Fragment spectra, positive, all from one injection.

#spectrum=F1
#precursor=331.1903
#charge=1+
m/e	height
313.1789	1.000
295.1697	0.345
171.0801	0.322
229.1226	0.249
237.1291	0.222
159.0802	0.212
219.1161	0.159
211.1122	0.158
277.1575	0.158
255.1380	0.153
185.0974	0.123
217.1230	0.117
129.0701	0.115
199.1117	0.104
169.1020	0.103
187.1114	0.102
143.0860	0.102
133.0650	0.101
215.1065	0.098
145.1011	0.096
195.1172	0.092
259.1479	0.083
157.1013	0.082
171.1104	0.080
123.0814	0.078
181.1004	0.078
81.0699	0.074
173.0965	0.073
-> Unknown. It comes off at 674 s. Collision energy 32.

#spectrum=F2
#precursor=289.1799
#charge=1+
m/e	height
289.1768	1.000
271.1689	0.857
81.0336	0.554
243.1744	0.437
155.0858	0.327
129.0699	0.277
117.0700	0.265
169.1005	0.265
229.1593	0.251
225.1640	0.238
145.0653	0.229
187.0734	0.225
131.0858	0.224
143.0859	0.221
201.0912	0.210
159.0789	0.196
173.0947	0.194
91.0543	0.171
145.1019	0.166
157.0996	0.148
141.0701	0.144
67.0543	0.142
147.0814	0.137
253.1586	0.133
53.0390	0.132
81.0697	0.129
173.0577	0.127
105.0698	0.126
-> Assigned ions: 271.1689 C18H23O2+, 155.0858 C12H11+, 81.0336 C5H5O+. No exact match. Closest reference: Arbaprostil, CCCCCC(C)(O)C=CC1C(O)CC(=O)C1CC=CCCCC(=O)O ([M+H-2H2O]+ 331.2268), shifted by -42.0470 (-C3H6). Ion formula C18H25O3+. The formula is firmer than the structure. It comes off at 669 s. Collision energy 32.

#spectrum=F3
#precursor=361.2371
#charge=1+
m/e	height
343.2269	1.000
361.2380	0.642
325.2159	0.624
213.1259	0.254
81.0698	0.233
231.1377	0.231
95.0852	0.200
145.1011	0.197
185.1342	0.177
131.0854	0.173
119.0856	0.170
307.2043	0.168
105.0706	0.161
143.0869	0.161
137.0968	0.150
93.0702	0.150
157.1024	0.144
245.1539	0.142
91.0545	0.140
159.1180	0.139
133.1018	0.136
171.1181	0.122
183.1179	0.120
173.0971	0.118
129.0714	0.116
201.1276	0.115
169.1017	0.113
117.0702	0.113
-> Peaks explained: 343.2269 C22H31O3+, 325.2159 C22H29O2+. Ion formula C22H33O4+; adduct and structure open. (p = 1.00). It comes off at 658 s. Collision energy 32.

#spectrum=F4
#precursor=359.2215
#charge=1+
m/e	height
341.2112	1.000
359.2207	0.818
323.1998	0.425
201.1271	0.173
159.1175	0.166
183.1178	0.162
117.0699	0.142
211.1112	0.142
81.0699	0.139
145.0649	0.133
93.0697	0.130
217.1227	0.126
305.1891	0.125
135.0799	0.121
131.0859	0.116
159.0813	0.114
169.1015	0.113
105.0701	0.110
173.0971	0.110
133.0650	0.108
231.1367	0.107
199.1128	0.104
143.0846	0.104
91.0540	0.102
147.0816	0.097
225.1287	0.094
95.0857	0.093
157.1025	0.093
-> Assigned ions: 341.2112 C22H29O3+, 323.1998 C22H27O2+, 201.1271 C14H17O+, 183.1178 C14H15+, 159.1175 C12H15+, 117.0699 C9H9+. Ion formula C22H31O4+; adduct and structure open. (p = 1.00). It comes off at 674 s. Collision energy 32.

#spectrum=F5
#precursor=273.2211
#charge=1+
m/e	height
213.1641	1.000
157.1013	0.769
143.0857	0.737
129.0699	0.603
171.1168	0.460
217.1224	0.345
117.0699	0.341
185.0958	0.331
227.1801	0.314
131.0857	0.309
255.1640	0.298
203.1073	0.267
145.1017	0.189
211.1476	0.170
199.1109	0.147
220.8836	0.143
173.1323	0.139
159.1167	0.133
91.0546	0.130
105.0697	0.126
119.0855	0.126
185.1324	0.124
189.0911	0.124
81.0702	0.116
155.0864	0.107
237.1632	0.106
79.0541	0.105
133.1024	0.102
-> Fragment formulas: 213.1641 C16H21+, 157.1013 C12H13+. Ion formula C19H29O+; adduct and structure open. (p = 0.91). It comes off at 668 s. Collision energy 32.

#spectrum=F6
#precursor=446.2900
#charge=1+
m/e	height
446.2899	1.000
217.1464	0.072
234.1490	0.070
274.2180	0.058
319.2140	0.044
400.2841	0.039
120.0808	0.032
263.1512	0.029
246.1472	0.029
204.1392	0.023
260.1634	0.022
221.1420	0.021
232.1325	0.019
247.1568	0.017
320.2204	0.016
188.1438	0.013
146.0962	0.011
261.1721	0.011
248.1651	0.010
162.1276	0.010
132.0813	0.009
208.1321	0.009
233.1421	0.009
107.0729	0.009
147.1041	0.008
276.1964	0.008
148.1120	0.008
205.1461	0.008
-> Main product ions: 400.2841 C25H38NO3+, 234.1490 C14H20NO2+, 204.1392 C13H18NO+, 120.0808 C8H10N+. Ion formula C26H40NO5+; adduct and structure open. (p = 0.91). It comes off at 652 s. Collision energy 32.

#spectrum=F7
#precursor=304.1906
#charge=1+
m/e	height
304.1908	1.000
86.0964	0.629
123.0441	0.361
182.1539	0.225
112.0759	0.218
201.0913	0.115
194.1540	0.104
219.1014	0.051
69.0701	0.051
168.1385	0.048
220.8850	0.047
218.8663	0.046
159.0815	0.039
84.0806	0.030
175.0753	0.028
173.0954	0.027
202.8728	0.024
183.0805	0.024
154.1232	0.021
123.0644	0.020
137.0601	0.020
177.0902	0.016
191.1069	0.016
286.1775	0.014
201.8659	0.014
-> Assigned ions: 182.1539 C11H20NO+, 123.0441 C7H7O2+, 86.0964 C5H12N+. Ion formula C18H26NO3+; adduct and structure open. (p = 1.00). It comes off at 668 s. Collision energy 32.

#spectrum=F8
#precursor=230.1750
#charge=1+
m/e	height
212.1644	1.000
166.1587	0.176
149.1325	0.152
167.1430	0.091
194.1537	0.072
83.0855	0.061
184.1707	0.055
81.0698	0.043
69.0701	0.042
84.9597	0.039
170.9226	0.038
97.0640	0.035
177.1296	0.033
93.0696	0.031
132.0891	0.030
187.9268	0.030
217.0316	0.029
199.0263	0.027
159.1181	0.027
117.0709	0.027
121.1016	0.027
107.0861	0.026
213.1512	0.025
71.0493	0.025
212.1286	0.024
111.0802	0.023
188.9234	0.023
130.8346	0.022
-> Ion C12H24NO3+, likely [M+H]+ of C12H23NO3; structure open. Class: Fatty Acyls. (p = 0.96). It comes off at 651 s. Collision energy 32.
Structure candidates for C12H23NO3 [M+H]+, most likely first: 12-amino-12-oxododecanoic acid, NC(=O)CCCCCCCCCCC(=O)O (in silico), p=21%; not listed, p=79%

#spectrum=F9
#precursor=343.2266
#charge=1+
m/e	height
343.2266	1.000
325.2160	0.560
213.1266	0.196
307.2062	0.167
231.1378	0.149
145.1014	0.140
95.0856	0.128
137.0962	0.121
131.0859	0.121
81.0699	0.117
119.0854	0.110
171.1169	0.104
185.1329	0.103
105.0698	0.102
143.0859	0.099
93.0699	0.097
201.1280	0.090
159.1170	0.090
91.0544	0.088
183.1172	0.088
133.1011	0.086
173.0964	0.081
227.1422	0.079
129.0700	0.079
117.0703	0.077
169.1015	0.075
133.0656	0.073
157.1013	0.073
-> Peaks explained: 325.2160 C22H29O2+, 307.2062 C22H27O+, 213.1266 C15H17O+. Ion formula C22H31O3+; adduct and structure open. (p = 1.00). It comes off at 655 s. Collision energy 32.

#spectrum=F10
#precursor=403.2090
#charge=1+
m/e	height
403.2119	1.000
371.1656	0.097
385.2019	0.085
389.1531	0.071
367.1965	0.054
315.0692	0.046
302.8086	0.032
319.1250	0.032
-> No annotation. It comes off at 666 s. Collision energy 32.

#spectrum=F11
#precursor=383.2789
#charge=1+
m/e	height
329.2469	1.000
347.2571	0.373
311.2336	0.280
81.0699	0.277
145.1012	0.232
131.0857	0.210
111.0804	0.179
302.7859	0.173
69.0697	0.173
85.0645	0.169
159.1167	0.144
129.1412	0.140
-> Main product ions: 347.2571 C22H35O3+, 329.2469 C22H33O2+, 145.1012 C11H13+, 131.0857 C10H11+, 111.0804 C7H11O+, 81.0699 C6H9+. Ion formula C22H39O5+; adduct and structure open. (p = 0.99). It comes off at 649 s. Collision energy 32.

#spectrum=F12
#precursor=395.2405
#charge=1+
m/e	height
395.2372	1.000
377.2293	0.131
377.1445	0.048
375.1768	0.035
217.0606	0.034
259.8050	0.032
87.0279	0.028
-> Unassigned. It comes off at 661 s. Collision energy 32.

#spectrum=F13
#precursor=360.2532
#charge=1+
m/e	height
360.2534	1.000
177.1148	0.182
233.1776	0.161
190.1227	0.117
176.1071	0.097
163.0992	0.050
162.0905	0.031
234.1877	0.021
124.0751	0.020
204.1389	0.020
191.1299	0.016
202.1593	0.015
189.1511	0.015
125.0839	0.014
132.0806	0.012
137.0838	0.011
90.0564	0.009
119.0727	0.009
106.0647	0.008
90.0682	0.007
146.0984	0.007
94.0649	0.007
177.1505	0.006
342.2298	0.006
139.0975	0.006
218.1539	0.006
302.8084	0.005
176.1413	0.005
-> Peaks explained: 204.1389 C13H18NO+, 202.1593 C14H20N+, 190.1227 C12H16NO+, 176.1071 C11H14NO+, 162.0905 C10H12NO+, 124.0751 C7H10NO+. Ion formula C22H34NO3+; adduct and structure open. (p = 0.90). It comes off at 661 s. Collision energy 32.

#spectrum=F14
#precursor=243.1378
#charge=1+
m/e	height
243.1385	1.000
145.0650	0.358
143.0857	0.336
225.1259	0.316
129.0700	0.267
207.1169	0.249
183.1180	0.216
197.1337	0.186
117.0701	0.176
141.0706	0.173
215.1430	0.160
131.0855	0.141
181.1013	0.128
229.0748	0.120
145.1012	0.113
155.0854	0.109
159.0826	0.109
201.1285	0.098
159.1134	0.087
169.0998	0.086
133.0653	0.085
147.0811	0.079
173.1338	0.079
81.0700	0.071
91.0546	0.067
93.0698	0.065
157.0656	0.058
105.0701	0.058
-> Fragments: 207.1169 C16H15+, 145.0650 C10H9O+, 143.0857 C11H11+, 141.0706 C11H9+, 129.0700 C10H9+, 117.0701 C9H9+. Ion formula C16H19O2+; adduct and structure open. (p = 0.99). It comes off at 650 s. Collision energy 32.

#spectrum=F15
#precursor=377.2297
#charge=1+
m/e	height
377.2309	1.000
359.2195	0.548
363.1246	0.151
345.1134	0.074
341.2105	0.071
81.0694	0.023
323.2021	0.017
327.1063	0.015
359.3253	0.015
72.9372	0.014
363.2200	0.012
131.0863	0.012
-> Peaks explained: 359.2195 C20H32NaO4+, 81.0694 C6H9+. Ion C20H34NaO5+, likely [M+Na]+ of C20H34O5; structure open. (p = 0.95). It comes off at 675 s. Collision energy 32.
Structure candidates for C20H34O5 [M+Na]+, most likely first: dinoprost, CCCCCC(O)C=CC1C(O)CC(O)C1CC=CCCCC(=O)O, p=17%; 5-F2c-IsoP, CCCCCC=CCC1C(O)CC(O)C1C=CC(O)CCCC(=O)O, p=3%; CC1(O)CC23CC1CCC2C(C)(O)C1CC(O)C(C)(C)C1(O)C(O)C3, p=3%; not listed, p=77%

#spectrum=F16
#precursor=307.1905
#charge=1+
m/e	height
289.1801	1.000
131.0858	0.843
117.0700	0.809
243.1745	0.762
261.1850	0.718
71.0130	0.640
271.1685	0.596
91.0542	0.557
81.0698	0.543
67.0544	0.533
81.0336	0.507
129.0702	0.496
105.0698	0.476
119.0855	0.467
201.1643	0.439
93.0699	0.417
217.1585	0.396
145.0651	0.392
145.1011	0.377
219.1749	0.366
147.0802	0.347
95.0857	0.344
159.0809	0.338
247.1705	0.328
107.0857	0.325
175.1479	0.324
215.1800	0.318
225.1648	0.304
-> Level 3: related to the [M+H-H2O]+ ion of Prostaglandin E2, CCCCCC(O)C=CC1C(O)CC(=O)C1CC=CCCCC(=O)O, with -C2H4 (-28.0313 Da). That gives C18H27O4+. The link is tentative. It comes off at 669 s. Collision energy 32.

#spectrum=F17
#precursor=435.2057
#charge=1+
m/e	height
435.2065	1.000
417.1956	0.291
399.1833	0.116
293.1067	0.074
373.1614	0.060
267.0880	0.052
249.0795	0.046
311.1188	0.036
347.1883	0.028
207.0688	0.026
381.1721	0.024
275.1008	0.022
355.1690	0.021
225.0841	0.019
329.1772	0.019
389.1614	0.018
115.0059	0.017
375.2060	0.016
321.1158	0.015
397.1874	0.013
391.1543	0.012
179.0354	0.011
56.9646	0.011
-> Unknown. It comes off at 660 s. Collision energy 32.

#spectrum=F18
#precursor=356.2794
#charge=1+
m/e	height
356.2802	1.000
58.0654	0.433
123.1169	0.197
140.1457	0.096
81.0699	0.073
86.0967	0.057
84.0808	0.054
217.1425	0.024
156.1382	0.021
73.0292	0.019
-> Fragments: 123.1169 C9H15+, 58.0654 C3H8N+. Ion formula C20H38NO4+; adduct and structure open. Class: Fatty Acyls. (p = 1.00). It comes off at 653 s. Collision energy 32.

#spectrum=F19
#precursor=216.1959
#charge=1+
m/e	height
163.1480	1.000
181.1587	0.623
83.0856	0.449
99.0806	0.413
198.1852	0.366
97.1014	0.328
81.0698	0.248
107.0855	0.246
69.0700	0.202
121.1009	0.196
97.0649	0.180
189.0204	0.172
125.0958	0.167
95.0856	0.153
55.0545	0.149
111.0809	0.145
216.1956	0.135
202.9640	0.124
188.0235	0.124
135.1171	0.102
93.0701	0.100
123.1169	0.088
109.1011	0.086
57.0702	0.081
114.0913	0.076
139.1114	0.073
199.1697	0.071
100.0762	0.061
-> Peaks explained: 198.1852 C12H24NO+, 181.1587 C12H21O+, 163.1480 C12H19+, 99.0806 C6H11O+, 97.1014 C7H13+, 83.0856 C6H11+. Ion formula C12H26NO2+; adduct and structure open. (p = 1.00). It comes off at 667 s. Collision energy 32.

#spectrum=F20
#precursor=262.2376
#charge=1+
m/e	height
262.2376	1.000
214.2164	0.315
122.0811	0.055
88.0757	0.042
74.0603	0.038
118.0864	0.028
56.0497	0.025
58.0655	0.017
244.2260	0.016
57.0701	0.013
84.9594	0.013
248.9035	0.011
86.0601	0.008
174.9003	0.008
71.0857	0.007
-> Main product ions: 214.2164 C13H28NO+, 122.0811 C4H12NO3+, 118.0864 C5H12NO2+, 88.0757 C4H10NO+, 74.0603 C3H8NO+, 56.0497 C3H6N+. Ion formula C14H32NO3+; adduct and structure open. (p = 0.98). It comes off at 654 s. Collision energy 32.

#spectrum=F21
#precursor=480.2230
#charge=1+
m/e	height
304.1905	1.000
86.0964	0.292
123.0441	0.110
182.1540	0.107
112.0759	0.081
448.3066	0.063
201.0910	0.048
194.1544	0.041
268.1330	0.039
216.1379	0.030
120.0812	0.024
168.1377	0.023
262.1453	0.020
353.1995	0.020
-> Main product ions: 304.1905 C18H26NO3+, 123.0441 C7H7O2+, 86.0964 C5H12N+. Ion C24H34NO9+, likely [M+H]+ of C24H33NO9; structure open. (p = 0.93). It comes off at 668 s. Collision energy 32.

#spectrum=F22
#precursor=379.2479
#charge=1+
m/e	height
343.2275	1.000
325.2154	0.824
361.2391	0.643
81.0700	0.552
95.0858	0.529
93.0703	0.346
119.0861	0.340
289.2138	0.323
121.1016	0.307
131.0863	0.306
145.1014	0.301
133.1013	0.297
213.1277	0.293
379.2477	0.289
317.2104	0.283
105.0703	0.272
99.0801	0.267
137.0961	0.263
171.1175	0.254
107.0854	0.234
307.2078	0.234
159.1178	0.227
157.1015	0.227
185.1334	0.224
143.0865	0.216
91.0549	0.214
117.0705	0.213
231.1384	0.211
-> Assigned ions: 343.2275 C22H31O3+, 325.2154 C22H29O2+, 81.0700 C6H9+. Ion formula C22H35O5+; adduct and structure open. (p = 0.99). It comes off at 655 s. Collision energy 32.

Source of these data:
Sample origin: Homo sapiens
Instrument: Thermo Q Exactive HF-X Orbitrap
Preparation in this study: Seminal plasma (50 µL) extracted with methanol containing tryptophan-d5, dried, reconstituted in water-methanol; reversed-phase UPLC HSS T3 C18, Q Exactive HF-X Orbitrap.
Clinical group: normal semen quality
Birth outcome: Not-live birth
Material: seminal plasma
Sample: seminal quality: NSQ
Study: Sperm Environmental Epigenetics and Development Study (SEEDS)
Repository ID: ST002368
